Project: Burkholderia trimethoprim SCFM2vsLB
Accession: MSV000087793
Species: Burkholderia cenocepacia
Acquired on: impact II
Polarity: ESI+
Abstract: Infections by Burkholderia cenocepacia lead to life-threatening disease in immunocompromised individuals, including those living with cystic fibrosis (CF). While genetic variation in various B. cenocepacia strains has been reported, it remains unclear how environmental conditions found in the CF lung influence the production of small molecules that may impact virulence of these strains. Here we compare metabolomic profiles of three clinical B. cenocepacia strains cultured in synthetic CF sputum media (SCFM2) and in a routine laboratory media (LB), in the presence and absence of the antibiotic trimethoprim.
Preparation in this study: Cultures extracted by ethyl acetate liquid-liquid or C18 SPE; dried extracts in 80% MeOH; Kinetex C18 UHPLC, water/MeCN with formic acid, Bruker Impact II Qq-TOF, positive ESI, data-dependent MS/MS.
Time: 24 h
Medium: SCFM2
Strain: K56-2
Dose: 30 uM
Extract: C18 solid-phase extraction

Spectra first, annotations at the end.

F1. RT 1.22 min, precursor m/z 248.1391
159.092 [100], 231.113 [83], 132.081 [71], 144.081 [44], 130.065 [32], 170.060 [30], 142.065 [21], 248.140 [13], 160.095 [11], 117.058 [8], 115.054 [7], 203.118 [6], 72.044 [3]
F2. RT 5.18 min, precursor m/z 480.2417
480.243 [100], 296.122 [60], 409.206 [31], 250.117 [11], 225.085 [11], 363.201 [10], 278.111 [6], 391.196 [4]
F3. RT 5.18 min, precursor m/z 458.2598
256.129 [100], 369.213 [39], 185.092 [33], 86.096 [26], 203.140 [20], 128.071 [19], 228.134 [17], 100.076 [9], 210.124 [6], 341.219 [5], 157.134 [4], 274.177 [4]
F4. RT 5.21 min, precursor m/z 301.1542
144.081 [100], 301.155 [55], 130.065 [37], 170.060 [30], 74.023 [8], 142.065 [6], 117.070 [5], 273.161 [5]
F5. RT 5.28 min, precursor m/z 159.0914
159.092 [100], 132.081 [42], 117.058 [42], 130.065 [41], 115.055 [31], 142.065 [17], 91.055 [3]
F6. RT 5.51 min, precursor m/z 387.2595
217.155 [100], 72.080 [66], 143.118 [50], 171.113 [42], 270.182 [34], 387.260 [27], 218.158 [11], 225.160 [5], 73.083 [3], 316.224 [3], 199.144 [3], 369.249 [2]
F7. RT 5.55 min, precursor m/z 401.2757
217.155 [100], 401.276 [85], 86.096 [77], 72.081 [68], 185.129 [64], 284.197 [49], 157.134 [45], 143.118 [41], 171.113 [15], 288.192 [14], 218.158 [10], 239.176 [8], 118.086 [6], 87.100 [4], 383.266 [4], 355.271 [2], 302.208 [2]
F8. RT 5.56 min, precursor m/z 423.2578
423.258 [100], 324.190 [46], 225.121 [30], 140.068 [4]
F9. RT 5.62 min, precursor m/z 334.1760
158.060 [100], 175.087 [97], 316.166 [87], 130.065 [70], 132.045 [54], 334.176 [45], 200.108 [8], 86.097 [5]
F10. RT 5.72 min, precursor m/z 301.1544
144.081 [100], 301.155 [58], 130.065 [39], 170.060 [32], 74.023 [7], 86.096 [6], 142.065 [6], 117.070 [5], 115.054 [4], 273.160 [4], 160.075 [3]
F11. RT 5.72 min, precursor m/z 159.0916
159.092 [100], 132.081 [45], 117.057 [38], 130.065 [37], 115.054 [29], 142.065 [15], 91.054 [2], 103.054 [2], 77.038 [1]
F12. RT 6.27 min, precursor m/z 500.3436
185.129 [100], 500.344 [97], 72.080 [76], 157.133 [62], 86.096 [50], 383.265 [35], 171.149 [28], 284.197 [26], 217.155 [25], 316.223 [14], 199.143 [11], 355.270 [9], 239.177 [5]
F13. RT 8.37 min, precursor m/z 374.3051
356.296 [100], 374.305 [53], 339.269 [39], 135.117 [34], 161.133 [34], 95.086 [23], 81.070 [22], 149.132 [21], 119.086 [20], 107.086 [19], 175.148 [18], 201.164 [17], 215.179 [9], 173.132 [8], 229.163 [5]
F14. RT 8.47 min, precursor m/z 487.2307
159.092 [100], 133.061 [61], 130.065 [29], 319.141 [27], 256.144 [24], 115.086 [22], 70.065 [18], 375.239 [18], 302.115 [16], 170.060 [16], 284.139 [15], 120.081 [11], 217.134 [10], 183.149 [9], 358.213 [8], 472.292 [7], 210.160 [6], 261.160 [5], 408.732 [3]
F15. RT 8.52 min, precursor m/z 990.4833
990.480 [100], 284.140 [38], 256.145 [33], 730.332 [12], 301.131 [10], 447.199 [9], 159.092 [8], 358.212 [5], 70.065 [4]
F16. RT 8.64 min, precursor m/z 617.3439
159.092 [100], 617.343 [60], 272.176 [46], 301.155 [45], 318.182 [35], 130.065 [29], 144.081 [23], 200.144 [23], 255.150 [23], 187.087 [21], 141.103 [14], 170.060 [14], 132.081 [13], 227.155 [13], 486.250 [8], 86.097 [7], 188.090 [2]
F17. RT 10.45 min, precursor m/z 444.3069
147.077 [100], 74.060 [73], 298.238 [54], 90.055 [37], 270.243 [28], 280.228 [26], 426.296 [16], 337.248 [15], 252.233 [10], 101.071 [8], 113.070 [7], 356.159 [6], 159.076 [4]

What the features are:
F1 (248.1391): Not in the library, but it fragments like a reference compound (CC(C)(NC(=O)C(N)Cc1c[nH]c2ccccc12)C(=O)O) offset by -42.0106 = -C2H2O. 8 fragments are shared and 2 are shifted. Likely C13H17N3O2, observed as [M+H]+.
Fragment ions: 248.140 precursor; 231.113 C13H15N2O2+ (NH3 lost); 203.118 C12H15N2O+ (CH3NO lost); 170.060 C11H8NO+ (C2H10N2O lost); 159.092 C10H11N2+ (C3H7NO2 lost); 144.081 C10H10N+ (C3H8N2O2 lost); 142.065 C10H8N+ (C3H10N2O2 lost); 132.081 C9H10N+ (C4H8N2O2 lost); 130.065 C9H8N+ (C4H10N2O2 lost); 115.054 C9H7+ (C4H11N3O2 lost)
F2 (480.2417): C20H35N5NaO7+; most likely C20H35N5O7 as [M+Na]+. No structure assigned. Another ion of the same compound would help confirm this.
F3 (458.2598): C20H36N5O7+; most likely C20H35N5O7 as [M+H]+. No structure assigned.
Fragment ions: 369.213 C17H29N4O5+ (C3H7NO2 lost); 341.219 C16H29N4O4+ (C4H7NO3 lost); 256.129 C11H18N3O4+; 228.134 C10H18N3O3+; 210.124 C10H16N3O2+; 203.140 C9H19N2O3+; 185.092 C8H13N2O3+; 157.134 C8H17N2O+; 128.071 C6H10NO2+; 100.076 C5H10NO+; 86.096 C5H12N+
F4 (301.1542): Composition C17H21N2O3+; not identified further. Estimated probability 0.99.
Fragment ions: 301.155 precursor; 273.161 C16H21N2O2+ (CO lost); 170.060 C11H8NO+ (C6H13NO2 lost); 144.081 C10H10N+ (C7H11NO3 lost); 142.065 C10H8N+ (C7H13NO3 lost); 130.065 C9H8N+ (C8H13NO3 lost); 117.070 C9H9+ (C8H12N2O3 lost); 74.023 C2H4NO2+
F5 (159.0914): Composition C10H11N2+; not identified further. Estimated probability 1.00.
Fragment ions: 159.092 precursor; 142.065 C10H8N+ (NH3 lost); 132.081 C9H10N+ (HCN lost); 130.065 C9H8N+ (CH3N lost); 115.055 C9H7+ (CH4N2 lost); 91.055 C7H7+ (C3H4N2 lost)
F6 (387.2595): C18H35N4O5+; most likely C18H34N4O5 as [M+H]+. No structure assigned. Class: Polypeptides.
Fragment ions: 387.260 precursor; 270.182 C13H24N3O3+ (C5H11NO2 lost); 225.160 C12H21N2O2+ (C6H14N2O3 lost); 217.155 C10H21N2O3+ (C8H14N2O2 lost); 171.113 C8H15N2O2+; 143.118 C7H15N2O+; 72.080 C4H10N+
F7 (401.2757): C19H37N4O5+; most likely C19H36N4O5 as [M+H]+. No structure assigned. Class: Polypeptides.
Fragment ions: 401.276 precursor; 288.192 C13H26N3O4+ (C6H11NO lost); 284.197 C14H26N3O3+ (C5H11NO2 lost); 239.176 C13H23N2O2+ (C6H14N2O3 lost); 217.155 C10H21N2O3+ (C9H16N2O2 lost); 185.129 C9H17N2O2+; 171.113 C8H15N2O2+; 157.134 C8H17N2O+; 143.118 C7H15N2O+; 118.086 C5H12NO2+; 86.096 C5H12N+; 72.081 C4H10N+
Chance of each structure for C19H36N4O5 [M+H]+: 0.14 CC(C)CC(N)C(=O)NC(C)C(=O)NC(C(=O)NC(C(=O)O)C(C)C)C(C)C (in silico); 0.07 CCC(C)C(N)C(=O)NC(C)C(=O)NC(C(=O)NC(C(=O)O)C(C)C)C(C)C (in silico); 0.07 CCC(C)C(NC(=O)C(C)N)C(=O)NC(C(=O)NC(C(=O)O)C(C)C)C(C)C; 0.72 other
F8 (423.2578): C19H36N4NaO5+; most likely C19H36N4O5 as [M+Na]+. No structure assigned. Class: Polypeptides. Another ion of the same compound would help confirm this.
F9 (334.1760): C17H24N3O4+; most likely C17H23N3O4 as [M+H]+. No structure assigned. Class: Carboxylic acids and derivatives. Estimated probability 0.95.
Fragment ions: 334.176 precursor; 316.166 C17H22N3O3+ (H2O lost); 200.108 C13H14NO+ (C4H10N2O3 lost); 175.087 C10H11N2O+ (C7H13NO3 lost); 158.060 C10H8NO+ (C7H16N2O3 lost); 132.045 C8H6NO+; 130.065 C9H8N+; 86.097 C5H12N+
Chance of each structure for C17H23N3O4 [M+H]+: 0.51 CC(C)CC(NC(=O)C(N)CC1C(=O)Nc2ccccc21)C(=O)O; 0.49 other
F10 (301.1544): Composition C17H21N2O3+; not identified further. Estimated probability 0.99.
Fragment ions: 301.155 precursor; 273.160 C16H21N2O2+ (CO lost); 170.060 C11H8NO+ (C6H13NO2 lost); 144.081 C10H10N+ (C7H11NO3 lost); 142.065 C10H8N+ (C7H13NO3 lost); 130.065 C9H8N+ (C8H13NO3 lost); 117.070 C9H9+ (C8H12N2O3 lost); 115.054 C9H7+ (C8H14N2O3 lost); 86.096 C5H12N+; 74.023 C2H4NO2+
F11 (159.0916): Composition C10H11N2+; not identified further.
Fragment ions: 159.092 precursor; 142.065 C10H8N+ (NH3 lost); 132.081 C9H10N+ (HCN lost); 130.065 C9H8N+ (CH3N lost); 115.054 C9H7+ (CH4N2 lost); 91.054 C7H7+ (C3H4N2 lost)
F12 (500.3436): C24H46N5O6+; most likely C24H45N5O6 as [M+H]+. No structure assigned.
Fragment ions: 500.344 precursor; 383.265 C19H35N4O4+ (C5H11NO2 lost); 355.270 C18H35N4O3+ (C6H11NO3 lost); 316.223 C15H30N3O4+ (C9H16N2O2 lost); 284.197 C14H26N3O3+; 239.177 C13H23N2O2+; 217.155 C10H21N2O3+; 199.143 C10H19N2O2+; 185.129 C9H17N2O2+; 171.149 C9H19N2O+; 157.133 C8H17N2O+; 86.096 C5H12N+; 72.080 C4H10N+
Chance of each structure for C24H45N5O6 [M+H]+: 0.12 CC(C)CC(NC(=O)C(C)N)C(=O)NC(C(=O)NC(C(=O)NC(C(=O)O)C(C)C)C(C)C)C(C)C (in silico); 0.07 CCC(C)C(NC(=O)C(C)N)C(=O)NC(C(=O)NC(C(=O)NC(C(=O)O)C(C)C)C(C)C)C(C)C (in silico); 0.81 other
F13 (374.3051): Composition C24H40NO2+; not identified further. Class: Steroids and steroid derivatives. Estimated probability 0.98.
Fragment ions: 374.305 precursor; 356.296 C24H38NO+ (H2O lost); 339.269 C24H35O+ (H2O + NH3 lost); 215.179 C16H23+ (C8H17NO2 lost); 201.164 C15H21+ (C9H19NO2 lost); 175.148 C13H19+ (C11H21NO2 lost); 173.132 C13H17+; 161.133 C12H17+; 149.132 C11H17+; 135.117 C10H15+; 119.086 C9H11+; 107.086 C8H11+; 95.086 C7H11+; 81.070 C6H9+
F14 (487.2307): C23H31N6O6+; most likely C23H30N6O6 as [M+H]+. No structure assigned. Class: Polypeptides. Estimated probability 0.94.
Fragment ions: 375.239 C20H31N4O3+ (C3N2O3 lost); 358.213 C20H28N3O3+ (C3H3N3O3 lost); 284.139 C16H18N3O2+; 261.160 C15H21N2O2+; 256.144 C15H18N3O+; 217.134 C13H17N2O+; 210.160 C11H20N3O+; 183.149 C10H19N2O+; 170.060 C11H8NO+; 159.092 C10H11N2+; 133.061 C4H9N2O3+; 130.065 C9H8N+; 120.081 C8H10N+; 115.086 C5H11N2O+; 70.065 C4H8N+
F15 (990.4833): C51H64N11O10+; most likely C51H63N11O10 as [M+H]+. No structure assigned. Class: Polypeptides.
Fragment ions: 990.480 precursor; 159.092 C10H11N2+; 70.065 C4H8N+
F16 (617.3439): C34H45N6O5+; most likely C34H44N6O5 as [M+H]+. No structure assigned. Class: Polypeptides.
Fragment ions: 617.343 precursor; 318.182 C17H24N3O3+; 301.155 C17H21N2O3+; 272.176 C16H22N3O+; 255.150 C16H19N2O+; 227.155 C15H19N2+; 200.144 C14H18N+; 187.087 C11H11N2O+; 170.060 C11H8NO+; 159.092 C10H11N2+; 144.081 C10H10N+; 141.103 C7H13N2O+; 132.081 C9H10N+; 130.065 C9H8N+; 86.097 C5H12N+
F17 (444.3069): C22H42N3O6+; most likely C22H41N3O6 as [M+H]+. No structure assigned. Class: Carboxylic acids and derivatives.
Fragment ions: 426.296 C22H40N3O5+ (H2O lost); 337.248 C19H33N2O3+ (C3H9NO3 lost); 298.238 C17H32NO3+ (C5H10N2O3 lost); 280.228 C17H30NO2+ (C5H12N2O4 lost); 270.243 C16H32NO2+ (C6H10N2O4 lost); 252.233 C16H30NO+ (C6H12N2O5 lost); 159.076 C6H11N2O3+; 147.077 C5H11N2O3+; 113.070 C5H9N2O+; 101.071 C4H9N2O+; 90.055 C3H8NO2+; 74.060 C3H8NO+
